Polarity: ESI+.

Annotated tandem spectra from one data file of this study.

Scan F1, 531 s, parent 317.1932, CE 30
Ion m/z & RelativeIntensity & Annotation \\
317.1931 & 1000 & C12H25N6O4+ (precursor) \\
300.1664 & 36 & C12H22N5O4+ (NH3 lost) \\
282.1560 & 41 & C12H20N5O3+ (H2O + NH3 lost) \\
229.1296 & 76 & C9H17N4O3+ (C3H8N2O lost) \\
175.1189 & 424 & C6H15N4O2+ (C6H10N2O2 lost) \\
158.0925 & 169 & C6H12N3O2+ (C6H13N3O2 lost) \\
143.0816 & 74 & C6H11N2O2+ (C6H14N4O2 lost) \\
130.0975 & 27 & C5H12N3O+ (C7H13N3O3 lost) \\
129.1024 & 41 & C6H13N2O+ (C6H12N4O3 lost) \\
116.0708 & 115 & C5H10NO2+ \\
115.0869 & 166 & C5H11N2O+ \\
114.0664 & 53 & C4H8N3O+ \\
112.0871 & 42 & C5H10N3+ \\
84.0815 & 41 & C5H10N+ \\
72.0814 & 17 & C4H10N+ \\
70.0658 & 139 & C4H8N+ \\
60.0563 & 67 &  \\
ID: Ion C12H25N6O4+, likely [M+H]+ of C12H24N6O4; structure open.
Ranked candidates for C12H24N6O4 [M+H]+: alanylalanylarginine, CC(N)C(=O)NC(C)C(=O)NC(CCCN=C(N)N)C(=O)O: 0.29; CNCC(=O)NC(C)C(=O)NC(CCCN=C(N)N)C(=O)O: 0.04; not listed: 0.67

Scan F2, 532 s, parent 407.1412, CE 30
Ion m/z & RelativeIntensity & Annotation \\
407.1405 & 664 & C14H23N4O10+ (precursor) \\
389.1302 & 662 & C14H21N4O9+ (H2O lost) \\
371.1198 & 301 & C14H19N4O8+ (2 H2O lost) \\
353.1084 & 224 & C14H17N4O7+ (3 H2O lost) \\
314.0978 & 579 & C12H16N3O7+ (C2H7NO3 lost) \\
296.0875 & 273 & C12H14N3O6+ (C2H9NO4 lost) \\
286.1034 & 194 & C11H16N3O6+ (C3H7NO4 lost) \\
268.0926 & 247 & C11H14N3O5+ (C3H9NO5 lost) \\
243.0611 & 243 & C9H11N2O6+ (C5H12N2O4 lost) \\
227.0661 & 318 & C9H11N2O5+ (C5H12N2O5 lost) \\
186.0396 & 565 & C7H8NO5+ \\
181.0607 & 253 & C8H9N2O3+ \\
175.0714 & 222 & C6H11N2O4+ \\
163.0713 & 388 & C5H11N2O4+ \\
157.0608 & 181 & C6H9N2O3+ \\
129.0659 & 246 & C5H9N2O2+ \\
84.0450 & 1000 & C4H6NO+ \\
60.0451 & 529 & C2H6NO+ \\
ID: Ion C14H23N4O10+, likely [M+H]+ of C14H22N4O10; structure open. Class: Polypeptides.
Ranked candidates for C14H22N4O10 [M+H]+: NC(CCC(=O)O)C(=O)NC(CC(=O)O)C(=O)NC(CO)C(=O)NCC(=O)O (in silico): 0.16; not listed: 0.84

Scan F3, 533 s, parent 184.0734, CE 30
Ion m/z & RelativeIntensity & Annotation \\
184.0734 & 1000 & C5H15NO4P+ (precursor) \\
125.0000 & 389 & C2H6O4P+ (C3H9N lost) \\
98.9844 & 26 & H4O4P+ (C5H11N lost) \\
86.0970 & 588 & C5H12N+ (H3PO4 lost) \\
60.0815 & 124 & C3H10N+ (C2H5O4P lost) \\
ID: The ion is C5H15NO4P+.

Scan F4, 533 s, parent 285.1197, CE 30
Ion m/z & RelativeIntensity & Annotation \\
285.1190 & 324 & C11H17N4O5+ (precursor) \\
267.1085 & 85 & C11H15N4O4+ (H2O lost) \\
156.0767 & 76 & C6H10N3O2+ (C5H7NO3 lost) \\
138.0661 & 63 & C6H8N3O+ (C5H9NO4 lost) \\
110.0715 & 1000 & C5H8N3+ (C6H9NO5 lost) \\
ID: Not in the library, but it fragments like Histidylserine (NC(Cc1c[nH]cn1)C(=O)NC(CO)C(=O)O) offset by +42.0106 = +C2H2O. That gives C11H16N4O5 ([M+H]+).

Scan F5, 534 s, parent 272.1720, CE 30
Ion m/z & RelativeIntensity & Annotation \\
272.1714 & 1000 & C11H22N5O3+ (precursor) \\
255.1449 & 107 & C11H19N4O3+ (NH3 lost) \\
254.1610 & 68 & C11H20N5O2+ (H2O lost) \\
213.1233 & 130 & C10H17N2O3+ (CH5N3 lost) \\
201.1233 & 31 & C9H17N2O3+ (C2H5N3 lost) \\
195.1126 & 35 & C10H15N2O2+ (CH7N3O lost) \\
175.1189 & 240 & C6H15N4O2+ (C5H7NO lost) \\
158.0924 & 49 & C6H12N3O2+ (C5H10N2O lost) \\
157.1083 & 55 & C6H13N4O+ (C5H9NO2 lost) \\
140.0818 & 26 & C6H10N3O+ (C5H12N2O2 lost) \\
116.0708 & 170 & C5H10NO2+ (C6H12N4O lost) \\
112.0872 & 106 & C5H10N3+ (C6H12N2O3 lost) \\
98.0604 & 36 & C5H8NO+ (C6H14N4O2 lost) \\
70.0657 & 643 & C4H8N+ \\
60.0563 & 111 &  \\
ID: Ion C11H22N5O3+, likely [M+H]+ of C11H21N5O3; structure open. Class: Carboxylic acids and derivatives.
Ranked candidates for C11H21N5O3 [M+H]+: NC(N)=NCCCC(N)C(=O)N1CCCC1C(=O)O: 0.40; Prolylarginine, N=C(N)NCCCC(NC(=O)C1CCCN1)C(=O)O: 0.07; not listed: 0.53

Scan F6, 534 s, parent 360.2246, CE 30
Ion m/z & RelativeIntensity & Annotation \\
360.2243 & 841 & C15H30N5O5+ (precursor) \\
343.1975 & 72 & C15H27N4O5+ (NH3 lost) \\
232.1292 & 64 & C9H18N3O4+ (C6H12N2O lost) \\
228.1708 & 102 & C11H22N3O2+ (C4H8N2O3 lost) \\
210.1602 & 43 & C11H20N3O+ (C4H10N2O4 lost) \\
183.1494 & 110 & C10H19N2O+ (C5H11N3O4 lost) \\
133.0609 & 90 & C4H9N2O3+ \\
129.1025 & 1000 & C6H13N2O+ \\
101.1078 & 72 & C5H13N2+ \\
84.0814 & 909 & C5H10N+ \\
72.0815 & 82 & C4H10N+ \\
ID: Ion C15H30N5O5+, likely [M+H]+ of C15H29N5O5; structure open.

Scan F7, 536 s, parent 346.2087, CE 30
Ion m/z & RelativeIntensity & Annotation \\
346.2086 & 1000 & C14H28N5O5+ (precursor) \\
311.1714 & 24 & C14H23N4O4+ (H2O + NH3 lost) \\
289.1872 & 24 & C12H25N4O4+ (C2H3NO lost) \\
234.9976 & 17 &  \\
218.1500 & 148 & C9H20N3O3+ (C5H8N2O2 lost) \\
201.1238 & 22 & C9H17N2O3+ (C5H11N3O2 lost) \\
200.1397 & 34 & C9H18N3O2+ (C5H10N2O3 lost) \\
200.1030 & 18 & C8H14N3O3+ (C6H14N2O2 lost) \\
155.0816 & 63 & C7H11N2O2+ (C7H17N3O3 lost) \\
147.1129 & 268 & C6H15N2O2+ (C8H13N3O3 lost) \\
134.0328 & 53 &  \\
130.0864 & 197 & C6H12NO2+ \\
129.1025 & 318 & C6H13N2O+ \\
129.0661 & 173 & C5H9N2O2+ \\
101.1078 & 25 & C5H13N2+ \\
101.0715 & 141 & C4H9N2O+ \\
84.0815 & 310 & C5H10N+ \\
70.0658 & 44 & C4H8N+ \\
ID: Ion C14H28N5O5+, likely [M+H]+ of C14H27N5O5; structure open.
Ranked candidates for C14H27N5O5 [M+H]+: CC(N)C(=O)NCC(=O)NC(C)C(=O)NC(CCCCN)C(=O)O (in silico): 0.18; not listed: 0.82

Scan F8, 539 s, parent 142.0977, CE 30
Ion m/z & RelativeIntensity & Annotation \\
142.0976 & 271 & C6H12N3O+ (precursor) \\
131.9744 & 72 &  \\
125.0712 & 200 & C6H9N2O+ (NH3 lost) \\
124.0871 & 1000 & C6H10N3+ (H2O lost) \\
113.9640 & 82 &  \\
107.0608 & 66 & C6H7N2+ (H2O + NH3 lost) \\
95.0609 & 316 & C5H7N2+ (CH5NO lost) \\
83.0610 & 111 & C4H7N2+ (piece *Cc1cnc[nH]1) \\
81.0454 & 973 & C4H5N2+ (piece *Cc1cnc[nH]1) \\
72.9378 & 82 &  \\
60.0451 & 46 & C2H6NO+ (C4H6N2 lost) \\
56.9430 & 63 &  \\
ID: C6H11N3O, seen as [M+H]+. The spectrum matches Histidinol, NC(CO)Cc1cnc[nH]1 (MSI level 2).

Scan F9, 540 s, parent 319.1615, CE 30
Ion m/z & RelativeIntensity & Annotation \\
319.1612 & 1000 & C12H23N4O6+ (precursor) \\
302.1344 & 46 & C12H20N3O6+ (NH3 lost) \\
301.1509 & 134 & C12H21N4O5+ (H2O lost) \\
274.1400 & 43 & C11H20N3O5+ (CH3NO lost) \\
256.1287 & 40 & C11H18N3O4+ (CH5NO2 lost) \\
204.1344 & 207 & C8H18N3O3+ (C4H5NO3 lost) \\
204.0981 & 131 & C7H14N3O4+ (C5H9NO2 lost) \\
186.1235 & 29 & C8H16N3O2+ (C4H7NO4 lost) \\
186.0873 & 25 & C7H12N3O3+ (C5H11NO3 lost) \\
175.1192 & 47 & C6H15N4O2+ (C6H8O4 lost) \\
158.0926 & 26 & C6H12N3O2+ (C6H11NO4 lost) \\
147.1128 & 104 & C6H15N2O2+ (C6H8N2O4 lost) \\
145.0609 & 49 & C5H9N2O3+ (C7H14N2O3 lost) \\
130.0865 & 129 & C6H12NO2+ (C6H11N3O4 lost) \\
129.1025 & 227 & C6H13N2O+ (C6H10N2O5 lost) \\
116.0709 & 91 & C5H10NO2+ \\
84.0815 & 271 & C5H10N+ \\
70.0658 & 171 & C4H8N+ \\
ID: Ion C12H23N4O6+, likely [M+H]+ of C12H22N4O6; structure open.
Ranked candidates for C12H22N4O6 [M+H]+: Imidazolone A, NC(CCCN=C1NC(=O)C(CC(O)C(O)CO)N1)C(=O)O: 0.09; aspartylglycyllysine, NCCCCC(NC(=O)CNC(=O)C(N)CC(=O)O)C(=O)O: 0.03; NC1=NC(CC(O)C(O)CO)C(=O)N1CCCC(N)C(=O)O: 0.03; not listed: 0.85

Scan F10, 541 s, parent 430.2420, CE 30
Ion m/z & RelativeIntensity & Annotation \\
430.2408 & 1000 & C17H32N7O6+ (precursor) \\
413.2134 & 35 &  \\
359.2036 & 42 & C14H27N6O5+ (C3H5NO lost) \\
245.1131 & 68 & C10H17N2O5+ (C7H15N5O lost) \\
244.1404 & 43 & C9H18N5O3+ (C8H14N2O3 lost) \\
227.1138 & 68 & C9H15N4O3+ \\
199.1189 & 195 & C8H15N4O2+ \\
187.1077 & 122 & C8H15N2O3+ \\
157.1083 & 77 & C6H13N4O+ \\
157.0974 & 45 & C7H13N2O2+ \\
155.0814 & 48 & C7H11N2O2+ \\
140.0817 & 40 & C6H10N3O+ \\
129.1023 & 54 & C6H13N2O+ \\
127.0867 & 43 & C6H11N2O+ \\
112.0872 & 111 & C5H10N3+ \\
84.0814 & 122 & C5H10N+ \\
70.0658 & 458 & C4H8N+ \\
60.0563 & 47 &  \\
ID: Ion C17H32N7O6+, likely [M+H]+ of C17H31N7O6; structure open. Class: Polypeptides.

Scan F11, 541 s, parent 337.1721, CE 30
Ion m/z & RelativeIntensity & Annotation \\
337.1713 & 1000 & C12H25N4O7+ (precursor) \\
319.1616 & 51 & C12H23N4O6+ (H2O lost) \\
260.1129 & 34 & C11H18NO6+ (CH7N3O lost) \\
257.1608 & 61 & C11H21N4O3+ (CH4O4 lost) \\
242.1026 & 53 & C11H16NO5+ (CH9N3O2 lost) \\
198.1125 & 40 & C10H16NO3+ (C2H9N3O4 lost) \\
175.1191 & 90 & C6H15N4O2+ (C6H10O5 lost) \\
173.1397 & 49 & C7H17N4O+ (C5H8O6 lost) \\
158.0925 & 51 & C6H12N3O2+ (C6H13NO5 lost) \\
130.0979 & 61 & C5H12N3O+ \\
116.0708 & 34 & C5H10NO2+ \\
114.1029 & 86 & C5H12N3+ \\
114.0915 & 32 &  \\
112.0872 & 116 & C5H10N3+ \\
84.0814 & 42 & C5H10N+ \\
72.0815 & 68 & C4H10N+ \\
70.0658 & 349 & C4H8N+ \\
60.0563 & 87 &  \\
ID: Ion C12H25N4O7+, likely [M+H]+ of C12H24N4O7; structure open.
Ranked candidates for C12H24N4O7 [M+H]+: N2-Fructopyranosylarginine, N=C(N)NCCCC(NCC1(O)OCC(O)C(O)C1O)C(=O)O: 0.22; NC(N)=NCCCC(NCC(=O)C(O)C(O)C(O)CO)C(=O)O: 0.09; NC(N)=NCCCC(NC1C(O)OC(CO)C(O)C1O)C(=O)O: 0.05; not listed: 0.64

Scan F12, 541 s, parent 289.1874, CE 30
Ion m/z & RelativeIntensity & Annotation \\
289.1868 & 1000 & C12H25N4O4+ (precursor) \\
218.1498 & 311 & C9H20N3O3+ (C3H5NO lost) \\
200.1395 & 50 & C9H18N3O2+ (C3H7NO2 lost) \\
147.1127 & 829 & C6H15N2O2+ (C6H10N2O2 lost) \\
143.0815 & 163 & C6H11N2O2+ (C6H14N2O2 lost) \\
130.0863 & 618 & C6H12NO2+ (C6H13N3O2 lost) \\
129.1024 & 535 & C6H13N2O+ (C6H12N2O3 lost) \\
115.0868 & 448 & C5H11N2O+ (C7H14N2O3 lost) \\
101.1078 & 61 & C5H13N2+ (C7H12N2O4 lost) \\
84.0814 & 724 & C5H10N+ \\
ID: Ion C12H25N4O4+, likely [M+H]+ of C12H24N4O4; structure open.
Ranked candidates for C12H24N4O4 [M+H]+: alanylalanyllysine, CC(N)C(=O)NC(C)C(=O)NC(CCCCN)C(=O)O: 0.42; not listed: 0.58

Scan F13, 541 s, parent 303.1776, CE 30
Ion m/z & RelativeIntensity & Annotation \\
303.1771 & 1000 & C11H23N6O4+ (precursor) \\
286.1507 & 64 & C11H20N5O4+ (NH3 lost) \\
268.1399 & 74 & C11H18N5O3+ (H2O + NH3 lost) \\
215.1138 & 53 & C8H15N4O3+ (C3H8N2O lost) \\
175.1188 & 426 & C6H15N4O2+ (C5H8N2O2 lost) \\
158.0923 & 299 & C6H12N3O2+ (C5H11N3O2 lost) \\
156.0766 & 55 & C6H10N3O2+ (C5H13N3O2 lost) \\
129.1022 & 252 & C6H13N2O+ (C5H10N4O3 lost) \\
129.0658 & 74 & C5H9N2O2+ (C6H14N4O2 lost) \\
116.0707 & 171 & C5H10NO2+ (C6H13N5O2 lost) \\
115.0868 & 80 & C5H11N2O+ (C6H12N4O3 lost) \\
112.0871 & 106 & C5H10N3+ (C6H13N3O4 lost) \\
110.0715 & 111 & C5H8N3+ (C6H15N3O4 lost) \\
101.0712 & 136 & C4H9N2O+ \\
84.0813 & 200 & C5H10N+ \\
72.0814 & 74 & C4H10N+ \\
70.0657 & 232 & C4H8N+ \\
60.0563 & 88 &  \\
ID: The ion is C11H23N6O4+. Class: Polypeptides.

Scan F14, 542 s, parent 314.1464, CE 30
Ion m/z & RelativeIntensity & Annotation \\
314.1451 & 480 & C12H20N5O5+ (precursor) \\
296.1349 & 206 & C12H18N5O4+ (H2O lost) \\
239.1132 & 66 & C10H15N4O3+ (C2H5NO2 lost) \\
227.1134 & 59 & C9H15N4O3+ (C3H5NO2 lost) \\
225.0978 & 278 & C9H13N4O3+ (C3H7NO2 lost) \\
208.0716 & 65 & C9H10N3O3+ (C3H10N2O2 lost) \\
197.1032 & 52 & C8H13N4O2+ (C4H7NO3 lost) \\
195.0873 & 62 & C8H11N4O2+ (C4H9NO3 lost) \\
167.0924 & 53 &  \\
166.0973 & 53 & C8H12N3O+ (C4H8N2O4 lost) \\
156.0766 & 173 & C6H10N3O2+ (C6H10N2O3 lost) \\
152.0815 & 42 & C7H10N3O+ (C5H10N2O4 lost) \\
138.0659 & 43 & C6H8N3O+ (C6H12N2O4 lost) \\
129.1022 & 41 & C6H13N2O+ (C6H7N3O4 lost) \\
122.0712 & 44 & C6H8N3+ (C6H12N2O5 lost) \\
110.0715 & 1000 & C5H8N3+ \\
70.0657 & 53 & C4H8N+ \\
ID: Ion C12H20N5O5+, likely [M+H]+ of C12H19N5O5; structure open.

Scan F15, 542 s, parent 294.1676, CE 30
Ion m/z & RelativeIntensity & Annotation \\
294.1667 & 1000 & C12H20N7O2+ (precursor) \\
277.1404 & 261 & C12H17N6O2+ (NH3 lost) \\
252.1452 & 20 & C11H18N5O2+ (CH2N2 lost) \\
249.1457 & 59 & C11H17N6O+ (CH3NO lost) \\
235.1185 & 435 & C11H15N4O2+ (CH5N3 lost) \\
234.1344 & 108 & C11H16N5O+ (CH4N2O lost) \\
218.0921 & 22 &  \\
207.1237 & 70 & C10H15N4O+ (C2H5N3O lost) \\
207.0870 & 42 & C9H11N4O2+ (C3H9N3 lost) \\
190.0972 & 32 & C10H12N3O+ (C2H8N4O lost) \\
155.0814 & 25 & C7H11N2O2+ (C5H9N5 lost) \\
140.0815 & 49 & C6H10N3O+ (C6H10N4O lost) \\
123.0553 & 23 & C6H7N2O+ (C6H13N5O lost) \\
112.0870 & 34 & C5H10N3+ (C7H10N4O2 lost) \\
110.0714 & 123 & C5H8N3+ (C7H12N4O2 lost) \\
84.0812 & 36 & C5H10N+ \\
83.0609 & 45 & C4H7N2+ \\
70.0658 & 64 & C4H8N+ \\
ID: Ion C12H20N7O2+, likely [M+H]+ of C12H19N7O2; structure open. Class: Carboxylic acids and derivatives.

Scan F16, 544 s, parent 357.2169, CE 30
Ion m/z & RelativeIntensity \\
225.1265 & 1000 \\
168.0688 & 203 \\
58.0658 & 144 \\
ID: Unknown.

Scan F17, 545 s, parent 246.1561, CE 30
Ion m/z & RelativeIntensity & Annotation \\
246.1558 & 1000 & C9H20N5O3+ (precursor) \\
229.1293 & 136 & C9H17N4O3+ (NH3 lost) \\
228.1450 & 19 & C9H18N5O2+ (H2O lost) \\
211.1187 & 46 & C9H15N4O2+ (H2O + NH3 lost) \\
187.1075 & 71 & C8H15N2O3+ (CH5N3 lost) \\
186.1236 & 34 & C8H16N3O2+ (CH4N2O lost) \\
175.1188 & 482 & C6H15N4O2+ (C3H5NO lost) \\
158.0923 & 231 & C6H12N3O2+ (C3H8N2O lost) \\
157.1083 & 21 & C6H13N4O+ (C3H7NO2 lost) \\
130.0975 & 32 & C5H12N3O+ (C4H8N2O2 lost) \\
116.0707 & 150 & C5H10NO2+ (C4H10N4O lost) \\
115.0867 & 67 & C5H11N2O+ (C4H9N3O2 lost) \\
114.1027 & 22 & C5H12N3+ (C4H8N2O3 lost) \\
114.0664 & 166 & C4H8N3O+ (C5H12N2O2 lost) \\
112.0872 & 60 & C5H10N3+ (C4H10N2O3 lost) \\
72.0813 & 29 & C4H10N+ (C5H10N4O3 lost) \\
70.0657 & 225 & C4H8N+ (C5H12N4O3 lost) \\
60.0563 & 140 &  \\
ID: The ion is C9H20N5O3+. Class: Carboxylic acids and derivatives.

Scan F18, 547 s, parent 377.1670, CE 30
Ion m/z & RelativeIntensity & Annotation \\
377.1662 & 1000 & C14H25N4O8+ (precursor) \\
360.1396 & 41 & C14H22N3O8+ (NH3 lost) \\
359.1906 & 35 &  \\
262.1393 & 336 & C10H20N3O5+ (C4H5NO3 lost) \\
245.1128 & 42 & C10H17N2O5+ (C4H8N2O3 lost) \\
244.1292 & 37 & C10H18N3O4+ (C4H7NO4 lost) \\
226.1183 & 68 & C10H16N3O3+ (C4H9NO5 lost) \\
209.0918 & 49 & C10H13N2O3+ (C4H12N2O5 lost) \\
203.0660 & 49 & C7H11N2O5+ (C7H14N2O3 lost) \\
185.0555 & 174 & C7H9N2O4+ (C7H16N2O4 lost) \\
175.1188 & 50 & C6H15N4O2+ \\
147.1127 & 414 & C6H15N2O2+ \\
143.0451 & 29 & C5H7N2O3+ \\
130.0863 & 431 & C6H12NO2+ \\
129.1022 & 405 & C6H13N2O+ \\
88.0398 & 141 & C3H6NO2+ \\
84.0813 & 682 & C5H10N+ \\
70.0658 & 36 & C4H8N+ \\
ID: Ion C14H25N4O8+, likely [M+H]+ of C14H24N4O8; structure open.

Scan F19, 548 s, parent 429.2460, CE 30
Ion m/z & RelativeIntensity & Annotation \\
429.2450 & 1000 & C18H33N6O6+ (precursor) \\
244.1651 & 625 & C11H22N3O3+ (C7H11N3O3 lost) \\
226.1545 & 121 & C11H20N3O2+ \\
186.0869 & 87 & C7H12N3O3+ \\
169.0605 & 117 & C7H9N2O3+ \\
152.0340 & 64 & C7H6NO3+ \\
147.1126 & 167 & C6H15N2O2+ \\
141.0658 & 50 & C6H9N2O2+ \\
130.0862 & 63 & C6H12NO2+ \\
129.1022 & 185 & C6H13N2O+ \\
129.0659 & 61 & C5H9N2O2+ \\
110.0714 & 58 & C5H8N3+ \\
101.1076 & 35 & C5H13N2+ \\
84.0812 & 190 & C5H10N+ \\
84.0449 & 46 & C4H6NO+ \\
75.0558 & 217 & C2H7N2O+ \\
70.0657 & 420 & C4H8N+ \\
ID: Ion C18H33N6O6+, likely [M+H]+ of C18H32N6O6; structure open.
Ranked candidates for C18H32N6O6 [M+H]+: NCCCCC(NC(=O)C1CCCN1C(=O)C(CCC(N)=O)NC(=O)CN)C(=O)O (in silico): 0.18; not listed: 0.82

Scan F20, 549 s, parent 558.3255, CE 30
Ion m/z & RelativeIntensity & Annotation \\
558.3245 & 1000 & C24H44N7O8+ (precursor) \\
430.2299 & 33 & C18H32N5O7+ (C6H12N2O lost) \\
331.1607 & 542 & C13H23N4O6+ \\
314.1342 & 64 & C13H20N3O6+ \\
313.1508 & 36 & C13H21N4O5+ \\
234.1082 & 70 & C8H16N3O5+ \\
226.1183 & 341 & C10H16N3O3+ \\
217.0817 & 89 & C8H13N2O5+ \\
216.0976 & 125 & C8H14N3O4+ \\
199.0709 & 27 & C8H11N2O4+ \\
198.1237 & 83 & C9H16N3O2+ \\
129.1023 & 192 & C6H13N2O+ \\
115.0868 & 159 & C5H11N2O+ \\
106.0501 & 34 & C3H8NO3+ \\
101.0713 & 30 & C4H9N2O+ \\
84.0813 & 122 & C5H10N+ \\
70.0657 & 608 & C4H8N+ \\
62.0350 & 41 &  \\
ID: Ion C24H44N7O8+, likely [M+H]+ of C24H43N7O8; structure open.
Ranked candidates for C24H43N7O8 [M+H]+: CC(C)C(NC(=O)C(N)CCCCN)C(=O)N1CCCC1C(=O)NC(CCC(N)=O)C(=O)NC(CO)C(=O)O (in silico): 0.19; not listed: 0.81

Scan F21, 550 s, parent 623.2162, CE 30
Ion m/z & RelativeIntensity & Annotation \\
623.2149 & 908 & C32H28FN8O5+ (precursor) \\
605.2049 & 261 & C32H26FN8O4+ (H2O lost) \\
479.1620 & 234 &  \\
476.1619 & 334 &  \\
350.1187 & 327 &  \\
314.0980 & 171 & C21H13FNO+ \\
199.0712 & 275 & C8H11N2O4+ \\
186.0395 & 176 & C7H8NO5+ \\
175.0710 & 184 & C6H11N2O4+ \\
157.0607 & 189 & C6H9N2O3+ \\
148.0603 & 490 & C5H10NO4+ \\
130.0498 & 397 & C5H8NO3+ \\
129.0658 & 196 & C5H9N2O2+ \\
127.0502 & 319 & C5H7N2O2+ \\
102.0552 & 1000 & C4H8NO2+ \\
99.0556 & 195 & C4H7N2O+ \\
84.0449 & 620 & C4H6NO+ \\
60.0450 & 224 & C2H6NO+ \\
ID: C32H28FN8O5+ fits the precursor and fragments; [M+H]+ of C32H27FN8O5. Structure not assigned.

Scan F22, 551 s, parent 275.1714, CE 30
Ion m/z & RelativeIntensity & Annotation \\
275.1708 & 1000 & C11H23N4O4+ (precursor) \\
240.1336 & 53 &  \\
218.1497 & 78 & C9H20N3O3+ (C2H3NO lost) \\
204.1341 & 173 & C8H18N3O3+ (C3H5NO lost) \\
202.1085 & 34 &  \\
200.1389 & 28 &  \\
186.1236 & 50 &  \\
147.1126 & 709 & C6H15N2O2+ (C5H8N2O2 lost) \\
130.0862 & 580 & C6H12NO2+ (C5H11N3O2 lost) \\
129.1022 & 549 & C6H13N2O+ (C5H10N2O3 lost) \\
129.0658 & 135 & C5H9N2O2+ (C6H14N2O2 lost) \\
110.0714 & 70 &  \\
101.1076 & 56 &  \\
101.0712 & 373 & C4H9N2O+ (C7H14N2O3 lost) \\
84.0812 & 643 & C5H10N+ (C6H13N3O4 lost) \\
70.0656 & 33 & C4H8N+ \\
ID: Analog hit: None-K[3-NH2-AA] | CC(N)C(=O)NC(C)C(=O)NCCCCC(N)C(=O)O | [M+H]+ | delta -14.0157 | -CH2. Ion C11H23N4O4+, neutral C11H22N4O4. The formula is firmer than the structure.

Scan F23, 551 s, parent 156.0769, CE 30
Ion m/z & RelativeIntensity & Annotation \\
156.0766 & 175 & C6H10N3O2+ (precursor) \\
110.0714 & 1000 & C5H8N3+ histidine immonium \\
95.0607 & 62 & C5H7N2+ (CH3NO2 lost) \\
ID: histidine, C6H9N3O2, [M+H]+, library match (level 2). SMILES NC(Cc1cnc[nH]1)C(=O)O

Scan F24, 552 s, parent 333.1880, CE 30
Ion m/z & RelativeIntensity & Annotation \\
333.1871 & 1000 & C12H25N6O5+ (precursor) \\
254.1244 & 79 & C10H16N5O3+ (C2H9NO2 lost) \\
228.1703 & 54 & C11H22N3O2+ (CH3N3O3 lost) \\
216.1339 & 49 & C9H18N3O3+ (C3H7N3O2 lost) \\
175.1187 & 354 & C6H15N4O2+ (C6H10N2O3 lost) \\
159.0762 & 64 & C6H11N2O3+ (C6H14N4O2 lost) \\
158.0922 & 202 & C6H12N3O2+ (C6H13N3O3 lost) \\
131.0814 & 104 & C5H11N2O2+ \\
129.1022 & 619 & C6H13N2O+ \\
116.0707 & 128 & C5H10NO2+ \\
115.0867 & 51 & C5H11N2O+ \\
113.0711 & 59 & C5H9N2O+ \\
112.0870 & 69 & C5H10N3+ \\
84.0812 & 257 & C5H10N+ \\
74.0606 & 61 & C3H8NO+ \\
72.0814 & 66 & C4H10N+ \\
70.0657 & 213 & C4H8N+ \\
60.0563 & 62 &  \\
ID: Ion C12H25N6O5+, likely [M+H]+ of C12H24N6O5; structure open. Class: Polypeptides.
Ranked candidates for C12H24N6O5 [M+H]+: Thr-Gly-Arg, CC(O)C(N)C(=O)NCC(=O)NC(CCCN=C(N)N)C(=O)O: 0.11; Gly-Thr-Arg, CC(O)C(NC(=O)CN)C(=O)NC(CCCN=C(N)N)C(=O)O: 0.07; not listed: 0.82

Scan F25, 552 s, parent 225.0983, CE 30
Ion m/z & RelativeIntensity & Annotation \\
225.0980 & 381 & C9H13N4O3+ (precursor) \\
207.0875 & 41 & C9H11N4O2+ (H2O lost) \\
197.1033 & 50 & C8H13N4O2+ (CO lost) \\
195.0875 & 64 & C8H11N4O2+ (CH2O lost) \\
179.0926 & 65 & C8H11N4O+ (CH2O2 lost) \\
168.0688 & 94 &  \\
167.0926 & 43 & C7H11N4O+ (C2H2O2 lost) \\
152.0817 & 61 & C7H10N3O+ (C2H3NO2 lost) \\
110.0715 & 1000 & C5H8N3+ (C4H5NO3 lost) \\
58.0658 & 80 & C3H8N+ (C6H5N3O3 lost) \\
ID: Ion C9H13N4O3+, likely [M+H]+ of C9H12N4O3; structure open.

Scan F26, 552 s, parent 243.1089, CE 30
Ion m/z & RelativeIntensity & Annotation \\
243.1085 & 124 & C9H15N4O4+ (precursor) \\
225.0980 & 148 & C9H13N4O3+ (H2O lost) \\
156.0766 & 60 & C6H10N3O2+ (C3H5NO2 lost) \\
110.0715 & 1000 & C5H8N3+ (C4H7NO4 lost) \\
ID: The ion is C9H15N4O4+. Class: Carboxylic acids and derivatives.

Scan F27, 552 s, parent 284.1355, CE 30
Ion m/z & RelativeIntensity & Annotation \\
284.1350 & 252 & C11H18N5O4+ (precursor) \\
266.1242 & 54 & C11H16N5O3+ (H2O lost) \\
249.0979 & 95 & C11H13N4O3+ (H2O + NH3 lost) \\
156.0767 & 89 & C6H10N3O2+ (C5H8N2O2 lost) \\
155.0926 & 49 & C6H11N4O+ (C5H7NO3 lost) \\
147.0763 & 127 & C5H11N2O3+ (C6H7N3O lost) \\
138.0661 & 45 & C6H8N3O+ (C5H10N2O3 lost) \\
130.0499 & 62 & C5H8NO3+ (C6H10N4O lost) \\
110.0715 & 1000 & C5H8N3+ (C6H10N2O4 lost) \\
ID: Ion C11H18N5O4+, likely [M+H]+ of C11H17N5O4; structure open. Class: Carboxylic acids and derivatives.
Ranked candidates for C11H17N5O4 [M+H]+: Histidylglutamine, NC(=O)CCC(NC(=O)C(N)Cc1c[nH]cn1)C(=O)O: 0.45; not listed: 0.55

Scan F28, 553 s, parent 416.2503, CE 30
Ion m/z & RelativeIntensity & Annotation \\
416.2499 & 1000 & C18H34N5O6+ (precursor) \\
399.2235 & 29 & C18H31N4O6+ (NH3 lost) \\
398.2391 & 113 & C18H32N5O5+ (H2O lost) \\
297.1912 & 36 &  \\
288.1547 & 204 & C12H22N3O5+ (C6H12N2O lost) \\
279.1810 & 82 &  \\
270.1442 & 98 & C12H20N3O4+ (C6H14N2O2 lost) \\
262.1543 & 42 &  \\
226.1545 & 103 & C11H20N3O2+ (C7H14N2O4 lost) \\
209.1282 & 42 & C11H17N2O2+ \\
191.1020 & 34 & C7H15N2O4+ \\
173.0919 & 49 & C7H13N2O3+ \\
169.0969 & 259 & C8H13N2O2+ \\
165.1385 & 35 & C10H17N2+ \\
141.1020 & 194 & C7H13N2O+ \\
129.1021 & 147 & C6H13N2O+ \\
84.0812 & 439 & C5H10N+ \\
70.0657 & 383 & C4H8N+ \\
ID: Ion C18H34N5O6+, likely [M+H]+ of C18H33N5O6; structure open. Class: Polypeptides.
Ranked candidates for C18H33N5O6 [M+H]+: CC(NC(=O)C1CCCN1C(=O)C(N)CCCCN)C(=O)NC(C(=O)O)C(C)O (in silico): 0.23; not listed: 0.77

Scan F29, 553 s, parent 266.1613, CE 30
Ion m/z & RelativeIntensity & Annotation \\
266.1607 & 720 & C12H20N5O2+ (precursor) \\
249.1342 & 435 & C12H17N4O2+ (NH3 lost) \\
248.1501 & 147 & C12H18N5O+ (H2O lost) \\
231.1237 & 66 & C12H15N4O+ (H2O + NH3 lost) \\
221.1391 & 73 &  \\
176.1181 & 64 & C10H14N3+ (C2H6N2O2 lost) \\
138.0660 & 62 & C6H8N3O+ (C6H12N2O lost) \\
129.1022 & 416 & C6H13N2O+ (C6H7N3O lost) \\
110.0714 & 1000 & C5H8N3+ (C7H12N2O2 lost) \\
84.0812 & 199 & C5H10N+ (C7H10N4O2 lost) \\
ID: Ion C12H20N5O2+, likely [M+H]+ of C12H19N5O2; structure open. Class: Carboxylic acids and derivatives.
Ranked candidates for C12H19N5O2 [M+H]+: NCCCCC1NC(=O)C(Cc2cnc[nH]2)NC1=O (in silico): 0.15; not listed: 0.85
